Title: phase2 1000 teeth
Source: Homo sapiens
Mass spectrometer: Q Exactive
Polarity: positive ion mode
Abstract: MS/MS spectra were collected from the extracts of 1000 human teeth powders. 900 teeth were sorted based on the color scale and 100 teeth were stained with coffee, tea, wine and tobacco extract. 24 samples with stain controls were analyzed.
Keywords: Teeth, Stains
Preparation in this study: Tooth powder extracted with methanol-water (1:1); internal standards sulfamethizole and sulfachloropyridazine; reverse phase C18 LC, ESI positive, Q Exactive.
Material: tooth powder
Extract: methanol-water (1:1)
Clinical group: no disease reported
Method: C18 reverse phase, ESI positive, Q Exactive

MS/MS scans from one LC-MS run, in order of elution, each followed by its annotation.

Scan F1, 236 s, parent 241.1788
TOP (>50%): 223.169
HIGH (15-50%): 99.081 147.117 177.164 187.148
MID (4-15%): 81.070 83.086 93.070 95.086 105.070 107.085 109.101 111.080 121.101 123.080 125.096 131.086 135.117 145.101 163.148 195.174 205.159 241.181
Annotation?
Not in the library, but it fragments like FA 18:2;O offset by -56.0626 = -C4H8. Likely C14H24O3, observed as [M+H]+. Reads as C4H8 fewer (shorter chain). The formula is firmer than the structure.
Annotated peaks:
  241.181 = C14H25O3+ (precursor)
  223.169 = C14H23O2+ (H2O lost)
  205.159 = C14H21O+ (2 H2O lost)
  195.174 = C13H23O+ (CH2O2 lost)
  187.148 = C14H19+ (3 H2O lost)
  177.164 = C13H21+ (CH2O2 + H2O lost)
  163.148 = C12H19+ (C2H6O3 lost)
  147.117 = C11H15+ (C3H10O3 lost)
  145.101 = C11H13+ (C3H12O3 lost)
  135.117 = C10H15+ (C4H10O3 lost)
  131.086 = C10H11+ (C4H14O3 lost)
  125.096 = C8H13O+ (C6H12O2 lost)
  123.080 = C8H11O+ (C6H14O2 lost)
  121.101 = C9H13+ (C5H12O3 lost)
  111.080 = C7H11O+ (C7H14O2 lost)
  109.101 = C8H13+ (C6H12O3 lost)
  107.085 = C8H11+ (C6H14O3 lost)
  105.070 = C8H9+ (C6H16O3 lost)
  99.081 = C6H11O+ (C8H14O2 lost)
  95.086 = C7H11+ (C7H14O3 lost)
  93.070 = C7H9+ (C7H16O3 lost)
  83.086 = C6H11+ (C8H14O3 lost)
  81.070 = C6H9+ (C8H16O3 lost)

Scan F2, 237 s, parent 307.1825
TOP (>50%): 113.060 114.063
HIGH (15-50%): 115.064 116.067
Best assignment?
No annotation.

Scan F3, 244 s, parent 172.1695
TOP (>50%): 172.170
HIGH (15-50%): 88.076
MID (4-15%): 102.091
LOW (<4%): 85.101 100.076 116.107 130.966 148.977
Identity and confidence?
C10H22NO+; most likely C10H21NO as [M+H]+. No structure assigned.
Ranked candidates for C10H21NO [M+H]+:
  Decanamide, CCCCCCCCCC(N)=O: 0.12
  N,N-Dimethyloctanamide, CCCCCCCC(=O)N(C)C: 0.07
  other: 0.81
Annotated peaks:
  172.170 = C10H22NO+ (precursor)
  116.107 = C6H14NO+ (C4H8 lost)
  102.091 = C5H12NO+ (C5H10 lost)
  100.076 = C5H10NO+ (C5H12 lost)
  88.076 = C4H10NO+ (C6H12 lost)
  85.101 = C6H13+ (C4H9NO lost)

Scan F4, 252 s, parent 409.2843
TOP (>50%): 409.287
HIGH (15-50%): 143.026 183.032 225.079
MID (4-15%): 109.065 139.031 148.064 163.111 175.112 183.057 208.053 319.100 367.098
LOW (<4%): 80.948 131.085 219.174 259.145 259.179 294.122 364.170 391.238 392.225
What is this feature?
Unknown.

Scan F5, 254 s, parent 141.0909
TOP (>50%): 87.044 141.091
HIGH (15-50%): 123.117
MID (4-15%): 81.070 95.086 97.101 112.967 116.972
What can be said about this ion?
The ion is C8H13O2+.
Annotated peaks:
  141.091 = C8H13O2+ (precursor)
  97.101 = C7H13+ (CO2 lost)
  95.086 = C7H11+ (CH2O2 lost)
  87.044 = C4H7O2+ (C4H6 lost)
  81.070 = C6H9+ (C2H4O2 lost)

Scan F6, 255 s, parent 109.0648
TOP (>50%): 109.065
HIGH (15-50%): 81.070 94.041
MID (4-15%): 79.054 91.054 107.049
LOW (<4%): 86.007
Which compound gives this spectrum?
The ion is C7H9O+.
Annotated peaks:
  109.065 = C7H9O+ (precursor)
  94.041 = C6H6O+•
  91.054 = C7H7+ (H2O lost)
  81.070 = C6H9+ (CO lost)
  79.054 = C6H7+ (CH2O lost)

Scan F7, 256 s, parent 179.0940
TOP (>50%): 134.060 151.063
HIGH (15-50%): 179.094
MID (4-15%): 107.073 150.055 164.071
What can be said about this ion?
Unassigned.

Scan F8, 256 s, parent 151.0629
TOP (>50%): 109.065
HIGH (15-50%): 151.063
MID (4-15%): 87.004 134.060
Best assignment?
No confident match or formula.

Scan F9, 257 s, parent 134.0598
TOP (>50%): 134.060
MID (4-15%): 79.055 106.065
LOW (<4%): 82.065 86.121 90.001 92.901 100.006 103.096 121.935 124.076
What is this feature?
The ion is C8H8NO+.
Annotated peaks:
  134.060 = C8H8NO+ (precursor)
  106.065 = C7H8N+ (CO lost)
  79.055 = C6H7+ (C2HNO lost)

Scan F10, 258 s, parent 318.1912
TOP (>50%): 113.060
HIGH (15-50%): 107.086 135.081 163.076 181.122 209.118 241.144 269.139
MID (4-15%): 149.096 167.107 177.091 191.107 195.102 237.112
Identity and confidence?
C15H28NO6+; most likely C15H24O6 as [M+NH4]+. No structure assigned.
Annotated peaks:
  269.139 = C14H21O5+ (CH7NO lost)
  241.144 = C13H21O4+ (C2H7NO2 lost)
  237.112 = C13H17O4+ (C2H11NO2 lost)
  209.118 = C12H17O3+ (C3H11NO3 lost)
  191.107 = C12H15O2+ (C3H13NO4 lost)
  181.122 = C11H17O2+ (C4H11NO4 lost)
  167.107 = C10H15O2+ (C5H13NO4 lost)
  163.076 = C10H11O2+ (C5H17NO4 lost)
  149.096 = C10H13O+ (C5H15NO5 lost)
  135.081 = C9H11O+ (C6H17NO5 lost)
  113.060 = C6H9O2+
  107.086 = C8H11+

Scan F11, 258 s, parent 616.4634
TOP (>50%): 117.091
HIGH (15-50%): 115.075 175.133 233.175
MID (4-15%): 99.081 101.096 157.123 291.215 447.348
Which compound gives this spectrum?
[M+NH4]+ of C30H62O11: PPG (10), CC(O)COC(C)COC(C)COC(C)COC(C)COC(C)COC(C)COC(C)COC(C)COC(C)CO, or an isomer much like it.
Ranked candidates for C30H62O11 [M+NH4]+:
  PPG (10), CC(O)COC(C)COC(C)COC(C)COC(C)COC(C)COC(C)COC(C)COC(C)COC(C)CO: 0.48
  CC(O)COC(C)COC(C)COC(C)COC(C)COCC(C)OCC(C)OCC(C)OCC(C)OCC(C)O: 0.10
  other: 0.42
Annotated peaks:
  233.175 = C12H25O4+
  175.133 = C9H19O3+
  157.123 = C9H17O2+
  117.091 = C6H13O2+
  115.075 = C6H11O2+
  101.096 = C6H13O+
  99.081 = C6H11O+

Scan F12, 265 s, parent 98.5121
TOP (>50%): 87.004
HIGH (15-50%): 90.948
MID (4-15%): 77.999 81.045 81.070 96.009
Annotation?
Unknown.

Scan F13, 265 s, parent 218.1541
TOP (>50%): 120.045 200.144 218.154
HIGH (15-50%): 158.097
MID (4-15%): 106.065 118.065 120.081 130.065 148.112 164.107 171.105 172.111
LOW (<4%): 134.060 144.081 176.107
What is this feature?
C14H20NO+; most likely C14H19NO as [M+H]+. No structure assigned.
Annotated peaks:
  218.154 = C14H20NO+ (precursor)
  200.144 = C14H18N+ (H2O lost)
  176.107 = C11H14NO+ (C3H6 lost)
  172.111 = C12H14N+ (C2H6O lost)
  171.105 = C12H13N+•
  164.107 = C10H14NO+ (C4H6 lost)
  158.097 = C11H12N+ (C3H8O lost)
  148.112 = C10H14N+ (C4H6O lost)
  144.081 = C10H10N+ (C4H10O lost)
  134.060 = C8H8NO+ (C6H12 lost)
  130.065 = C9H8N+ (C5H12O lost)
  120.081 = C8H10N+ (C6H10O lost)
  120.045 = C7H6NO+ (C7H14 lost)
  118.065 = C8H8N+ (C6H12O lost)
  106.065 = C7H8N+ (C7H12O lost)

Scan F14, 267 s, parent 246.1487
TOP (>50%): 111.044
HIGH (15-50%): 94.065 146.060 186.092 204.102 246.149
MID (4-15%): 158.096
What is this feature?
C15H20NO2+; most likely C15H19NO2 as [M+H]+. No structure assigned.
Annotated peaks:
  246.149 = C15H20NO2+ (precursor)
  204.102 = C12H14NO2+ (C3H6 lost)
  186.092 = C12H12NO+ (C3H8O lost)
  158.096 = C11H12N+ (C4H8O2 lost)
  146.060 = C9H8NO+ (C6H12O lost)
  111.044 = C6H7O2+ (C9H13N lost)
  94.065 = C6H8N+ (C9H12O2 lost)

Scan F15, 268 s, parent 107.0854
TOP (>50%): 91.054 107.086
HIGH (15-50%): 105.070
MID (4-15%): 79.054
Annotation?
The ion is C8H11+.
Annotated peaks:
  107.086 = C8H11+ (precursor)
  91.054 = C7H7+ (CH4 lost)
  79.054 = C6H7+ (C2H4 lost)

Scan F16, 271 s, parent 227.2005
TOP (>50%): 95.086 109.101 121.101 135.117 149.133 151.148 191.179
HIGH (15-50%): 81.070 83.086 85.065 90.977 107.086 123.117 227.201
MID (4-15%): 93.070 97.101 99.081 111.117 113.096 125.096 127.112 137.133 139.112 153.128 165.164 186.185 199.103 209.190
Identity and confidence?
The ion is C14H27O2+.
Annotated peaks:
  227.201 = C14H27O2+ (precursor)
  209.190 = C14H25O+ (H2O lost)
  191.179 = C14H23+ (2 H2O lost)
  165.164 = C12H21+ (C2H6O2 lost)
  153.128 = C10H17O+ (C4H10O lost)
  151.148 = C11H19+ (C3H8O2 lost)
  149.133 = C11H17+ (C3H10O2 lost)
  139.112 = C9H15O+ (C5H12O lost)
  137.133 = C10H17+ (C4H10O2 lost)
  127.112 = C8H15O+ (C6H12O lost)
  125.096 = C8H13O+ (C6H14O lost)
  123.117 = C9H15+ (C5H12O2 lost)
  121.101 = C9H13+ (C5H14O2 lost)
  113.096 = C7H13O+ (C7H14O lost)
  111.117 = C8H15+ (C6H12O2 lost)
  109.101 = C8H13+ (C6H14O2 lost)
  107.086 = C8H11+ (C6H16O2 lost)
  99.081 = C6H11O+ (C8H16O lost)
  97.101 = C7H13+ (C7H14O2 lost)
  95.086 = C7H11+ (C7H16O2 lost)
  93.070 = C7H9+ (C7H18O2 lost)
  85.065 = C5H9O+ (C9H18O lost)
  83.086 = C6H11+ (C8H16O2 lost)
  81.070 = C6H9+ (C8H18O2 lost)

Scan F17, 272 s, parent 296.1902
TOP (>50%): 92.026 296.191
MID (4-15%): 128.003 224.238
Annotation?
No annotation.

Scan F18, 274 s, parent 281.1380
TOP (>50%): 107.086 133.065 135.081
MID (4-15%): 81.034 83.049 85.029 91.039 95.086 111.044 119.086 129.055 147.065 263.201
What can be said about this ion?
The ion is C15H21O5+.
Annotated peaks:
  147.065 = C6H11O4+ (C9H10O lost)
  135.081 = C9H11O+ (C6H10O4 lost)
  133.065 = C9H9O+ (C6H12O4 lost)
  129.055 = C6H9O3+ (C9H12O2 lost)
  119.086 = C9H11+ (C6H10O5 lost)
  111.044 = C6H7O2+ (C9H14O3 lost)
  107.086 = C8H11+ (C7H10O5 lost)
  95.086 = C7H11+ (C8H10O5 lost)
  91.039 = C3H7O3+ (C12H14O2 lost)
  85.029 = C4H5O2+ (C11H16O3 lost)
  83.049 = C5H7O+ (C10H14O4 lost)
  81.034 = C5H5O+

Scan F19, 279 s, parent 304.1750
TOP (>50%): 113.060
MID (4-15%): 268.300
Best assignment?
The ion is C14H26NO6+.
Annotated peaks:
  113.060 = C6H9O2+ (C8H17NO4 lost)

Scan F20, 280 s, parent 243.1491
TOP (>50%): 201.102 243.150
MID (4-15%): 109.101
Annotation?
Tentative composition C15H19N2O+.
Annotated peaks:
  243.150 = C15H19N2O+ (precursor)
  201.102 = C12H13N2O+ (C3H6 lost)
  109.101 = C8H13+ (C7H6N2O lost)

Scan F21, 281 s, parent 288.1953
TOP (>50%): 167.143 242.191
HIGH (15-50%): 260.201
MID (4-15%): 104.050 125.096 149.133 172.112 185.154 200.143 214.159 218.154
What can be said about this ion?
The ion is C18H26NO2+.
Annotated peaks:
  260.201 = C17H26NO+ (CO lost)
  242.191 = C17H24N+ (CH2O2 lost)
  218.154 = C14H20NO+ (C4H6O lost)
  214.159 = C15H20N+ (C3H6O2 lost)
  200.143 = C14H18N+ (C4H8O2 lost)
  185.154 = C11H21O2+ (C7H5N lost)
  172.112 = C12H14N+ (C6H12O2 lost)
  167.143 = C11H19O+ (C7H7NO lost)
  149.133 = C11H17+ (C7H9NO2 lost)
  125.096 = C8H13O+ (C10H13NO lost)
  104.050 = C7H6N+ (C11H20O2 lost)

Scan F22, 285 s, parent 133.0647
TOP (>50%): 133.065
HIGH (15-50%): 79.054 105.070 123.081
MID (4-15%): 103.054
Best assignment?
The ion is C9H9O+.
Annotated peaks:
  133.065 = C9H9O+ (precursor)
  105.070 = C8H9+ (CO lost)
  103.054 = C8H7+ (CH2O lost)
  79.054 = C6H7+ (C3H2O lost)
